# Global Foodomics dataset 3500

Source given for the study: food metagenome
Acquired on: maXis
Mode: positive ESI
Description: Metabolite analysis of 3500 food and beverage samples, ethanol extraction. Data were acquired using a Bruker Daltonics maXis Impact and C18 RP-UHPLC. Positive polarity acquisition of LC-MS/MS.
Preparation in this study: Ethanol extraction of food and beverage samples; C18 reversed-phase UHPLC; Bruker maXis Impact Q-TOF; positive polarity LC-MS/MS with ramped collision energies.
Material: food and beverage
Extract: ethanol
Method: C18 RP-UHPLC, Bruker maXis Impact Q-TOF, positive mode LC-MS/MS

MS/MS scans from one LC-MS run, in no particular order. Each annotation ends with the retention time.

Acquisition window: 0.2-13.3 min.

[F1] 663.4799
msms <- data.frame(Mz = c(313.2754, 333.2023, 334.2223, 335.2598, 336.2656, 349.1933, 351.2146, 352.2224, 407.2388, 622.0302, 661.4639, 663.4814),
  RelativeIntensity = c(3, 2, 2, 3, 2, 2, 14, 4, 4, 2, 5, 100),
  ion = c(NA, NA, NA, NA, "C21H36O3+•", NA, "C18H32NaO5+", NA, NA, NA, NA, "precursor"))
[F2] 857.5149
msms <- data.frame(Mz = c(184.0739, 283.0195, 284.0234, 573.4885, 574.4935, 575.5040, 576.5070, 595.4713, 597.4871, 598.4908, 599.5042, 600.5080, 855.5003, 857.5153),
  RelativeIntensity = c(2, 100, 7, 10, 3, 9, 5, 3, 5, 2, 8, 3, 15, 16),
  ion = c(NA, "C6H13NaO9P+", NA, "C37H65O4+", NA, "C37H67O4+", NA, NA, NA, NA, "C39H67O4+", NA, NA, "precursor"))
[F3] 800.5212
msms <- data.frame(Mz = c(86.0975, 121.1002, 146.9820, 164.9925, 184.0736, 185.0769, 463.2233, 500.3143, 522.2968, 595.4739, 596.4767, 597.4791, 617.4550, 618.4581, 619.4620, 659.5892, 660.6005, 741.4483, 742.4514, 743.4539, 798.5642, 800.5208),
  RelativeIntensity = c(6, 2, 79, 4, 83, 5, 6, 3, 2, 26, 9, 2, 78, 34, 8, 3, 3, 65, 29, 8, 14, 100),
  ion = c("C5H12N+", NA, "C2H5NaO4P+", "C2H7NaO5P+", NA, NA, NA, NA, NA, "C39H63O4+", NA, NA, NA, NA, NA, NA, NA, "C41H67NaO8P+ (loss of C3H9N)", NA, NA, NA, "precursor"))
[F4] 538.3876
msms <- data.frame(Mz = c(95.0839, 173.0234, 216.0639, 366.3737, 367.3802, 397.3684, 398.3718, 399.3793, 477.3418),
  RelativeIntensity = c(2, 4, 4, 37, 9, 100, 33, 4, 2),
  ion = c(NA, NA, NA, "C24H48NO+", NA, "C25H49O3+", NA, NA, NA))
[F5] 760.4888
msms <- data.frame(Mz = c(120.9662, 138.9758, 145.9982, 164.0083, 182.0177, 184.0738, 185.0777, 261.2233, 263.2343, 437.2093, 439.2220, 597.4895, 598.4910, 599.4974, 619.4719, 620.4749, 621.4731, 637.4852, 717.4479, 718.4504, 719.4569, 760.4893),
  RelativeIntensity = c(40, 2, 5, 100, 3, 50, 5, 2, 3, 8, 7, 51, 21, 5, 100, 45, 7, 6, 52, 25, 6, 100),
  ion = c(NA, NA, "C2H6NNaO3P+", "C2H8NNaO4P+", NA, NA, NA, NA, NA, "C23H34O6P+", "C21H37NaO6P+", "C39H65O4+", NA, NA, NA, NA, NA, NA, "C39H67NaO8P+ (loss of C2H5N)", NA, NA, "precursor"))
[F6] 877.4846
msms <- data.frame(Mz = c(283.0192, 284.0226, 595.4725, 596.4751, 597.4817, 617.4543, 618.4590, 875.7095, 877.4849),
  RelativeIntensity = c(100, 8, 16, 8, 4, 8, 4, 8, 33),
  ion = c("C6H13NaO9P+", NA, "C39H63O4+", NA, NA, NA, NA, NA, "precursor"))
[F7] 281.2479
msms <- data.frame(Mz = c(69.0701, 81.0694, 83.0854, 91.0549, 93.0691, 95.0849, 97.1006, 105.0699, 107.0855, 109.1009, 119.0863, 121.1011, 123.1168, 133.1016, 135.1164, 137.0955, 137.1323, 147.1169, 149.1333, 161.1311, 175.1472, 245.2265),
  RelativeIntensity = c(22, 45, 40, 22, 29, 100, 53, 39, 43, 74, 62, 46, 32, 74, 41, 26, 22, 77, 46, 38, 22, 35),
  ion = c("C5H9+", "C6H9+", "C6H11+", "C7H7+", "C7H9+", "C7H11+", "C7H13+", "C8H9+", "C8H11+", "C8H13+", "C9H11+", "C9H13+", "C9H15+", "C10H13+", "C10H15+", "C9H13O+", "C10H17+", "C11H15+", "C11H17+", NA, NA, "C18H29+ (loss of 2 H2O)"))
[F8] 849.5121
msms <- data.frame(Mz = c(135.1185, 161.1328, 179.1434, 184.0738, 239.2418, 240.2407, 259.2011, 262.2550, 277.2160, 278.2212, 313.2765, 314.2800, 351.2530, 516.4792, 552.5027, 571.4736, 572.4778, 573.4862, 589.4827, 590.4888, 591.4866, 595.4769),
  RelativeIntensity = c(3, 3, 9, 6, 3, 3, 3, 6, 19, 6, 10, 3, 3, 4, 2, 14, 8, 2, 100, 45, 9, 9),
  ion = c(NA, NA, "C12H19O+", NA, NA, NA, NA, NA, "C18H29O2+", NA, NA, NA, NA, NA, NA, "C37H63O4+", NA, NA, "C37H65O5+", NA, NA, "C32H67O9+"))
[F9] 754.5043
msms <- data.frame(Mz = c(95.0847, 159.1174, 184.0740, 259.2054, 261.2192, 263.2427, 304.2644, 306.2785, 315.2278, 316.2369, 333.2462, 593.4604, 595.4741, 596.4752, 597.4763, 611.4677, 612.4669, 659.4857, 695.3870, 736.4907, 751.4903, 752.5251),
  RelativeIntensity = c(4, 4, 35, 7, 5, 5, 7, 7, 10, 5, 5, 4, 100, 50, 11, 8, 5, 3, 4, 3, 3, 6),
  ion = c(NA, "C12H15+", "C5H15NO4P+", "C18H27O+", NA, NA, "C20H34NO+", "C20H36NO+", NA, NA, NA, NA, "C39H63O4+", NA, NA, "C39H63O5+", NA, NA, NA, NA, NA, NA))
[F10] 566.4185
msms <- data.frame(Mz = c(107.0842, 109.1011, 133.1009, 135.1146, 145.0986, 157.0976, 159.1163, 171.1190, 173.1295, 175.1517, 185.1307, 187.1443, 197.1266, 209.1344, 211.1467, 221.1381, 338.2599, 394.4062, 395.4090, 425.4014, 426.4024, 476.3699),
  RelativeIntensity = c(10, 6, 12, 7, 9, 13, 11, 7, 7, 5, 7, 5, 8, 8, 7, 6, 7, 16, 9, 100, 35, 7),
  ion = c(NA, "C8H13+", "C10H13+", NA, NA, NA, "C12H15+", NA, NA, NA, NA, NA, NA, NA, "C9H24O3P+", NA, NA, NA, NA, NA, NA, NA))
[F11] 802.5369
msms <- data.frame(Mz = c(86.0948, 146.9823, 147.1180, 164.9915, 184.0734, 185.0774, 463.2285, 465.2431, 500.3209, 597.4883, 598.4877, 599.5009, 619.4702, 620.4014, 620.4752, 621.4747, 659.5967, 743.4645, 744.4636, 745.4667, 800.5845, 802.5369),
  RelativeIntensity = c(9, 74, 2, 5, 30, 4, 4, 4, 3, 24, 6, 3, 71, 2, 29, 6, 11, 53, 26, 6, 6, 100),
  ion = c(NA, "C2H5NaO4P+", NA, "C2H7NaO5P+", NA, NA, NA, NA, NA, "C39H65O4+", NA, "C37H68NaO4+", NA, NA, NA, NA, NA, "C41H69NaO8P+ (loss of C3H9N)", NA, NA, NA, "precursor"))
[F12] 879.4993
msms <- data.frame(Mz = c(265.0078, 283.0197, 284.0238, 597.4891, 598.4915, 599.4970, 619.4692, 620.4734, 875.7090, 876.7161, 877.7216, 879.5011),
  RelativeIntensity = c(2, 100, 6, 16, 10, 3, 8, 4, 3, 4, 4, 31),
  ion = c(NA, "C6H13NaO9P+", NA, "C39H65O4+", NA, NA, NA, NA, NA, NA, NA, "precursor"))
[F13] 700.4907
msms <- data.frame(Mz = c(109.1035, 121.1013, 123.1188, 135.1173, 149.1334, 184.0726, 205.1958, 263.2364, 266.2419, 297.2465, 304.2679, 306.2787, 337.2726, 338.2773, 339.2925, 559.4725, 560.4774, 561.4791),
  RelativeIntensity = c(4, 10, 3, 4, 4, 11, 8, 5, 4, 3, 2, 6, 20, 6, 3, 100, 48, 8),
  ion = c(NA, "C9H13+", NA, NA, NA, "C5H15NO4P+", "C15H25+", "C18H31O+", NA, NA, NA, "C20H36NO+", NA, NA, NA, "C36H63O4+", NA, NA))
[F14] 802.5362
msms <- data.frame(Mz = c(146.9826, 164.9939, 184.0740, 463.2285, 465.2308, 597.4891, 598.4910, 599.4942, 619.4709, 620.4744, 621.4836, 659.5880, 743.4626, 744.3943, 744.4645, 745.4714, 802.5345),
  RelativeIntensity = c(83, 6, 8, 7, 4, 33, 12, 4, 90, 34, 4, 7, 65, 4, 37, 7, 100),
  ion = c("C2H5NaO4P+", NA, NA, NA, NA, "C39H65O4+", NA, NA, NA, NA, NA, NA, "C41H69NaO8P+ (loss of C3H9N)", NA, NA, NA, "precursor"))
[F15] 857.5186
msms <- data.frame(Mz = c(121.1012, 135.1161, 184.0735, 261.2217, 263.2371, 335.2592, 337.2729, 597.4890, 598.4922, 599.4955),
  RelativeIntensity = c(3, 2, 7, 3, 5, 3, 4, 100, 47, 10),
  ion = c(NA, NA, NA, NA, "C18H31O+", NA, NA, "C39H65O4+", NA, NA))
[F16] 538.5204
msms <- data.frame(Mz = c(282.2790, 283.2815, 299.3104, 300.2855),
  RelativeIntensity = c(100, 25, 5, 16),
  ion = c("C18H36NO+", NA, NA, NA))
[F17] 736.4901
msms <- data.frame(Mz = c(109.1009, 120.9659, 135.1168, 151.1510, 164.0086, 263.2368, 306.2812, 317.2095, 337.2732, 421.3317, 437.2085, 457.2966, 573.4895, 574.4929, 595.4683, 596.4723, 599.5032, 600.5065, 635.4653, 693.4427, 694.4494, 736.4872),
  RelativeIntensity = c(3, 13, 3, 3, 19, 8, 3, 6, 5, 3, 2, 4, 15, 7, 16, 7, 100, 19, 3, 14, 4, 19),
  ion = c(NA, NA, NA, NA, "C2H8NNaO4P+", "C18H31O+", NA, "C18H30NaO3+", "C21H37O3+", NA, NA, NA, "C37H65O4+", NA, "C37H64NaO4+", NA, NA, NA, NA, NA, NA, "precursor"))
[F18] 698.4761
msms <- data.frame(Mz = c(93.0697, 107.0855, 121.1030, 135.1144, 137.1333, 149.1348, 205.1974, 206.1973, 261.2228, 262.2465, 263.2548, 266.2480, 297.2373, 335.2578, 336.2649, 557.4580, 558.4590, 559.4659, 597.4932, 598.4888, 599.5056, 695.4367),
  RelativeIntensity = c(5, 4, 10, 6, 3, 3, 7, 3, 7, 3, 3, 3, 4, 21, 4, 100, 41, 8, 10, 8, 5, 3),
  ion = c("C7H9+", "C8H11+", NA, NA, NA, NA, NA, NA, NA, NA, NA, NA, NA, "C21H35O3+", NA, "C36H61O4+", NA, NA, NA, NA, NA, NA))
[F19] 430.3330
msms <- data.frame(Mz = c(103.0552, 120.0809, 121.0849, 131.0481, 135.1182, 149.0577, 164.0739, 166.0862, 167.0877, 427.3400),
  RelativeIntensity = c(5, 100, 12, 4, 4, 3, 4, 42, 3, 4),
  ion = c("C8H7+", "C8H10N+", NA, NA, NA, NA, NA, "C9H12NO2+", NA, NA))
[F20] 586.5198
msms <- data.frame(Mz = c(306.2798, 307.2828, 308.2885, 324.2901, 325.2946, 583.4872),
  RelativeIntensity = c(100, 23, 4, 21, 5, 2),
  ion = c("C20H36NO+", NA, NA, "C20H38NO2+", NA, NA))

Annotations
F1 (663.4799): Ion C37H68NaO8+, likely [M+Na]+ of C37H68O8; structure open. (p = 0.91). Retention 9.3 min.
F2 (857.5149): Lipid PI 34:2 (C43H79O13P, [M+Na]+); chains and positions are not fixed. (p = 0.96). Retention 13.2 min.
F3 (800.5212): The ion is C44H76NNaO8P+. Likely class: Glycerophospholipids. (p = 0.98). Retention 10.0 min.
F4 (538.3876): [M+H]+ of LPE 22:0, C27H56NO7P (rule-based lipid annotation). Retention 8.9 min.
F5 (760.4888): The ion is C41H72NNaO8P+. Likely class: Glycerophospholipids. (p = 0.98). Retention 10.1 min.
F6 (877.4846): Ion C45H75NaO13P+, likely [M+Na]+ of C45H75O13P; structure open. Likely class: Glycerophospholipids. (p = 0.98). Retention 9.7 min.
F7 (281.2479): The ion is C18H33O2+. Likely class: Fatty Acyls. (p = 1.00). Retention 8.6 min.
F8 (849.5121): Ion C43H78O14P+, likely [M+H]+ of C43H77O14P; structure open. Likely class: Glycerophospholipids. (p = 0.91). Retention 9.6 min.
F9 (754.5043): The ion is C41H73NO9P+. Likely class: Glycerophospholipids. Retention 8.9 min.
F10 (566.4185): LPE 24:0, C29H60NO7P, [M+H]+; lysophosphatidylethanolamine by its class-specific fragments. Retention 9.6 min.
F11 (802.5369): Ion C44H78NNaO8P+, likely [M+Na]+ of C44H78NO8P; structure open. Likely class: Glycerophospholipids. Retention 11.3 min.
F12 (879.4993): Lipid PI 36:5 (C45H77O13P, [M+Na]+); chains and positions are not fixed. Retention 10.1 min.
F13 (700.4907): The ion is C38H71NO8P+. Likely class: Glycerophospholipids. Retention 10.4 min.
F14 (802.5362): Lipid PC 36:5 (C44H78NO8P, [M+Na]+); chains and positions are not fixed. Retention 11.9 min.
F15 (857.5186): Ion C45H78O13P+, likely [M+H]+ of C45H77O13P; structure open. Likely class: Glycerophospholipids. (p = 0.99). Retention 10.1 min.
F16 (538.5204): Ion C34H68NO3+, likely [M+H]+ of C34H67NO3; structure open. (p = 0.91). Retention 12.4 min.
F17 (736.4901): Ion C39H72NNaO8P+, likely [M+Na]+ of C39H72NO8P; structure open. Likely class: Glycerophospholipids. (p = 0.96). Retention 11.4 min.
F18 (698.4761): phosphatidylethanolamine; PE 33:4; C38H68NO8P; [M+H]+. Sum composition; the individual chains are not resolved. Retention 9.9 min.
F19 (430.3330): C27H43NO3, seen as [M+H]+: FA 18:1 amide of phenylalanine. Compound class: N-acyl amide. Retention 9.0 min.
F20 (586.5198): Ion C38H68NO3+, likely [M+H]+ of C38H67NO3; structure open. Likely class: Fatty Acyls. Retention 11.3 min.
Candidates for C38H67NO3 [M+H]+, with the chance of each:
  CCCCCC=CCC=CCCCCCCCC(=O)NCCOC(=O)CCCCCCCC=CCC=CCCCCC (in silico) (18%)
  CCCCCC=CCC=CCCCCCCCC(=O)N(CCO)C(=O)CCCCCCCC=CCC=CCCCCC (4%)
  other (78%)
